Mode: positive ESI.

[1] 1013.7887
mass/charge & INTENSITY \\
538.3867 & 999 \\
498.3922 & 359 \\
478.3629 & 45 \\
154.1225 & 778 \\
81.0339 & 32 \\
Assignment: Not annotated. RT 431 s.

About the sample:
Species: Homo sapiens
Mass spectrometer: Q Exactive
Sample metadata: clinical group: rheumatoid arthritis; method: C18 reverse phase, ESI positive, Q Exactive; material: feces; extract: methanol-water (1:1); time: visit T3; treatment: anti-inflammatory diet
Dataset: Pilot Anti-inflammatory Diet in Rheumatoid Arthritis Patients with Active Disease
